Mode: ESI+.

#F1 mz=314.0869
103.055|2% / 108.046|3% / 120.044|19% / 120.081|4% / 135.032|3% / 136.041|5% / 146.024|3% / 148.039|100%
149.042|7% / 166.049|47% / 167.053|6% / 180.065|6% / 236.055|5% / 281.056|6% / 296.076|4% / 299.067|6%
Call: Likely formula C13H15NO8 ([M+H]+, ion C13H16NO8+). Elutes at 3.0 min.

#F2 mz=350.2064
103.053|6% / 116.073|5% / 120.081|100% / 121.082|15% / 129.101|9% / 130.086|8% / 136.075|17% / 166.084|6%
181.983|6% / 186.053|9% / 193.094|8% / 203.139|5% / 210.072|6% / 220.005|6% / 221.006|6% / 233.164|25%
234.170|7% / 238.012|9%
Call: Likely formula C18H27N3O4 ([M+H]+, ion C18H28N3O4+). Elutes at 3.1 min.
Chance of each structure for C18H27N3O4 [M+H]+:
- Phe-Ile-Ala, CCC(C)C(NC(=O)C(N)Cc1ccccc1)C(=O)NC(C)C(=O)O (22%)
- Phe-Ala-Ile, CCC(C)C(NC(=O)C(C)NC(=O)C(N)Cc1ccccc1)C(=O)O (21%)
- Phe-Leu-Ala, CC(C)CC(NC(=O)C(N)Cc1ccccc1)C(=O)NC(C)C(=O)O (4%)
- none of these (53%)

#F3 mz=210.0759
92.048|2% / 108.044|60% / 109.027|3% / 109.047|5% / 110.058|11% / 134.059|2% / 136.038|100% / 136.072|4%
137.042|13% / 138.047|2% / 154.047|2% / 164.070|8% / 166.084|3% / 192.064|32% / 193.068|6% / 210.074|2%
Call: Composition C10H12NO4+; not identified further. Likely class: Benzene and substituted derivatives. Elutes at 3.1 min.

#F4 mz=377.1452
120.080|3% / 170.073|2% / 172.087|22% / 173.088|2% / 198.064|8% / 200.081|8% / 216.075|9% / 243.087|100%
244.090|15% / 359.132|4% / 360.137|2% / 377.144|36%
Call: Level 3: C17H20N4O6 | [M+H]+ | Riboflavin or isomer | Cc1cc2nc3c(O)nc(=O)nc-3n(CC(O)C(O)C(O)CO)c2cc1C. Class: Organoheterocyclic compounds > Pteridines and derivatives. Elutes at 3.2 min.

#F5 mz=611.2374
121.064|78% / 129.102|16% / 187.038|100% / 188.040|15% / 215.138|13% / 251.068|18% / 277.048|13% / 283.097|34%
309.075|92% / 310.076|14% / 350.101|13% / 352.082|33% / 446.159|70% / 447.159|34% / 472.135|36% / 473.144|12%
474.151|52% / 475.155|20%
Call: Likely formula C35H34N2O8 ([M+H]+, ion C35H35N2O8+). Elutes at 5.3 min.

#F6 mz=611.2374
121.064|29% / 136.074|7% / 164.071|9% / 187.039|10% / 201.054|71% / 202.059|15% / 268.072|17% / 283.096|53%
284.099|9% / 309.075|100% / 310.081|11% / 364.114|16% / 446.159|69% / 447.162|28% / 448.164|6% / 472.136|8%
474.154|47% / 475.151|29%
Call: Likely formula C35H34N2O8 ([M+H]+, ion C35H35N2O8+). Elutes at 5.3 min.

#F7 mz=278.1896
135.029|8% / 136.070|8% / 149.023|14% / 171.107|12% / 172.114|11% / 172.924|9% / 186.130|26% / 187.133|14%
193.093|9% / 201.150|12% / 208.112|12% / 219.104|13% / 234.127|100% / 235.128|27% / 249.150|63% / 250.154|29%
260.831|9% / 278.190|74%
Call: Composition C20H24N+; not identified further. Elutes at 5.5 min.

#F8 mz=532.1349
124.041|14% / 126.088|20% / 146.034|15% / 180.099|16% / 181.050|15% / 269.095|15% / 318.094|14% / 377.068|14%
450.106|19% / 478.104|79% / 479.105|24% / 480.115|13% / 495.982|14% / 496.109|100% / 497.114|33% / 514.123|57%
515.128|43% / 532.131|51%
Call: Formula only (level 4): C26H16F3N7O3, [M+H]+. Elutes at 5.7 min.

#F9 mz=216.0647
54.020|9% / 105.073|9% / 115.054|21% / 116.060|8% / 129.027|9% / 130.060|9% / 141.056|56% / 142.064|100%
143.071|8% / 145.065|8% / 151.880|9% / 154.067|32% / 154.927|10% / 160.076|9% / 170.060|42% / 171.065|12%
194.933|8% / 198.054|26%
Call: Likely formula C12H9NO3 ([M+H]+, ion C12H10NO3+). Elutes at 6.0 min.

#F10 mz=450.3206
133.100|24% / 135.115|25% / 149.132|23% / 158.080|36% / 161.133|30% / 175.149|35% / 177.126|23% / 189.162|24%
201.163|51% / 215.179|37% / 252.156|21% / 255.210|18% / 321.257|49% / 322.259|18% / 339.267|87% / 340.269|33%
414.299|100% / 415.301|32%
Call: Formula C26H43NO5, ion [M+H]+. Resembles Glycoursodeoxycholic acid (CC(CCC(=O)NCC(=O)O)C1CCC2C3C(O)CC4CC(O)CCC4(C)C3CCC12C) but not peak for peak; possibly an isomer. The spectrum does not separate it from glycodeoxycholic acid (CC(CCC(=O)NCC(=O)O)C1CCC2C3CCC4CC(O)CCC4(C)C3CC(O)C12C). (Lipids and lipid-like molecules > Steroids and steroid derivatives). Elutes at 7.2 min.

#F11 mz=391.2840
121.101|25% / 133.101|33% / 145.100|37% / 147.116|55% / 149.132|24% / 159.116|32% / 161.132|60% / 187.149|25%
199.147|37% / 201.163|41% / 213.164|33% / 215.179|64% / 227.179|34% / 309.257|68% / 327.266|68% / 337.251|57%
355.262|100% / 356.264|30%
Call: [M+H]+ of 12-Ketolithocholic acid (C24H38O4); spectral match. CC(CCC(=O)O)C1CCC2C3CCC4CC(O)CCC4(C)C3CC(=O)C12C Stereochemistry is not determined. Class: Lipids and lipid-like molecules > Steroids and steroid derivatives. Elutes at 7.5 min.

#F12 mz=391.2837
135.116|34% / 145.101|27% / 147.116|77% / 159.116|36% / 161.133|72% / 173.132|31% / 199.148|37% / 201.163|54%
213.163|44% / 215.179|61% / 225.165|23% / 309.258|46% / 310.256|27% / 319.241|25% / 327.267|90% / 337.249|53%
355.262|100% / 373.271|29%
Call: Neutral formula C24H38O4 ([M+H]+); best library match 12-Ketolithocholic acid, SMILES CC(CCC(=O)O)C1CCC2C3CCC4CC(O)CCC4(C)C3CC(=O)C12C. Stereochemistry is not determined. Elutes at 7.5 min.

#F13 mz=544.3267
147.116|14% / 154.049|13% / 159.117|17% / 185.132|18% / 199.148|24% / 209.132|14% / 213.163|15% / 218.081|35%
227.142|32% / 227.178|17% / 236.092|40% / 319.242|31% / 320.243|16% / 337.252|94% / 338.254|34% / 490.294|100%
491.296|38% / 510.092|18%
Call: Likely formula C31H45NO7 ([M+H]+, ion C31H46NO7+). Likely class: Steroids and steroid derivatives. Elutes at 7.5 min.
Chance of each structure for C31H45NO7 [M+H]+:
- CC(CCC(=O)Nc1ccc(O)c(C(=O)O)c1)C1CCC2C3C(O)CC4CC(O)CCC4(C)C3CC(O)C12C (in silico) (19%)
- none of these (81%)

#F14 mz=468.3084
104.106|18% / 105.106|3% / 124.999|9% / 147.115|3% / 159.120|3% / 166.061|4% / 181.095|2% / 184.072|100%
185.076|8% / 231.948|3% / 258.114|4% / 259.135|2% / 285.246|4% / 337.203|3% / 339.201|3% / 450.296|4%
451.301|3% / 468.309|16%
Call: LPC 14:0, C22H46NO7P, [M+H]+; lysophosphatidylcholine by its class-specific fragments. Elutes at 8.2 min.

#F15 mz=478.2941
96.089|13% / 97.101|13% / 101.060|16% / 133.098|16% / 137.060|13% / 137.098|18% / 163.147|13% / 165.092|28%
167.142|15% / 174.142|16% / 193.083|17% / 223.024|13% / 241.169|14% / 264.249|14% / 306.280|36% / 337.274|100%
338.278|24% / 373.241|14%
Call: lysophosphatidylethanolamine; LPE 18:2; C23H44NO7P; [M+H]+. Elutes at 8.6 min.

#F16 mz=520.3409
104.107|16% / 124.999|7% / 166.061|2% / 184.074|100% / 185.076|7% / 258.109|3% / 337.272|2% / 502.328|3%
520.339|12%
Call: lysophosphatidylcholine; LPC 18:2; C26H50NO7P; [M+H]+. Elutes at 8.8 min.

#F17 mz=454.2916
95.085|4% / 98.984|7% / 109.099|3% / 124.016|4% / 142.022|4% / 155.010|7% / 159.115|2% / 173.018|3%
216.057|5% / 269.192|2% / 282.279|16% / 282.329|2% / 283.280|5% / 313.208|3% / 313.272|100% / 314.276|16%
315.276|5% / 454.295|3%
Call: LPE 16:0, C21H44NO7P, [M+H]+; lysophosphatidylethanolamine by its class-specific fragments. Elutes at 9.0 min.

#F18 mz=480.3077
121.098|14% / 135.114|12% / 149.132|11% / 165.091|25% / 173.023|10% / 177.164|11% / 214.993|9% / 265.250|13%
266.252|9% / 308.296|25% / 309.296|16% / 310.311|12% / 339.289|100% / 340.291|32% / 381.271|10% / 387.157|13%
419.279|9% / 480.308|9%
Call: Lipid: LPE 18:1 (C23H46NO7P, [M+H]+). Elutes at 9.3 min.

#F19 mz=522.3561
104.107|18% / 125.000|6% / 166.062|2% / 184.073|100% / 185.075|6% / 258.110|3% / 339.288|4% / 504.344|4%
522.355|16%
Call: LPC 18:1, C26H52NO7P, [M+H]+; lysophosphatidylcholine by its class-specific fragments. Elutes at 9.4 min.

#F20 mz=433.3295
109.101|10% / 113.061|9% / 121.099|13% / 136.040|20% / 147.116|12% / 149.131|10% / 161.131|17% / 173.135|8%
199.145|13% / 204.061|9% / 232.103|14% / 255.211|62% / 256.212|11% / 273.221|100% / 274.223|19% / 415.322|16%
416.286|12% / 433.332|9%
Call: Composition C27H45O4+; not identified further. Elutes at 9.7 min.
Chance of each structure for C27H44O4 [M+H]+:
- CC1COC(C2(O)OC3CC4C5CCC6CC(O)CCC6(C)C5CCC4(C)C3C2C)C1 (14%)
- Barbourgenin, CC1C2C(CC3C4CCC5CC(O)CCC5(C)C4CCC32C)OC12CCC(CO)CO2 (8%)
- CC1COC2(OC3CC4C5CCC6CC(O)CCC6(C)C5CCC4(C)C3C2C)C(O)C1 (6%)
- none of these (72%)

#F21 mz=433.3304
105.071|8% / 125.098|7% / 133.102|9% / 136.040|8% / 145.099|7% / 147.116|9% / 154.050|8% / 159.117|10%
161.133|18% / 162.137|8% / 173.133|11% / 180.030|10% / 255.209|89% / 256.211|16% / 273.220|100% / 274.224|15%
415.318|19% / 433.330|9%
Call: Likely formula C27H44O4 ([M+H]+, ion C27H45O4+). Elutes at 9.8 min.

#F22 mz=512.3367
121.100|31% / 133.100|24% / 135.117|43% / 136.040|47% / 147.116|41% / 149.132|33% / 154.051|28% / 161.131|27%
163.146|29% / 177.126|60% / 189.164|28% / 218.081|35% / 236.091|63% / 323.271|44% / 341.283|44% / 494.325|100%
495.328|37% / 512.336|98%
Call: Likely formula C31H45NO5 ([M+H]+, ion C31H46NO5+). Likely class: Steroids and steroid derivatives. Elutes at 9.8 min.
Chance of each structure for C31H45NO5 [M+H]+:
- CC(CCC(=O)Nc1ccc(O)c(C(=O)O)c1)C1CCC2C3CCC4CC(O)CCC4(C)C3CCC12C (in silico) (20%)
- CC(CCC(=O)Nc1ccc(O)c(C(=O)O)c1)C1CCC2C3C(O)CC4CCCCC4(C)C3CCC12C (5%)
- none of these (75%)

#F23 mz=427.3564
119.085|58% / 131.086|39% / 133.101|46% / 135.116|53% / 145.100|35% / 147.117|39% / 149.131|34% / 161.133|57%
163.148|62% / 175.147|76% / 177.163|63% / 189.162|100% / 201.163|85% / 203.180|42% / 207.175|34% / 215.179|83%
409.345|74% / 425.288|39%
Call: Composition C29H47O2+; not identified further. Elutes at 12.0 min.

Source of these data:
Organism: Homo sapiens
Acquired on: maXis
Preparation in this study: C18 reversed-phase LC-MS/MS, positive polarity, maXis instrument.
Sample metadata: method: C18 LC-MS/MS, positive mode, maXis; material: stool; clinical group: inflammatory bowel disease
Project: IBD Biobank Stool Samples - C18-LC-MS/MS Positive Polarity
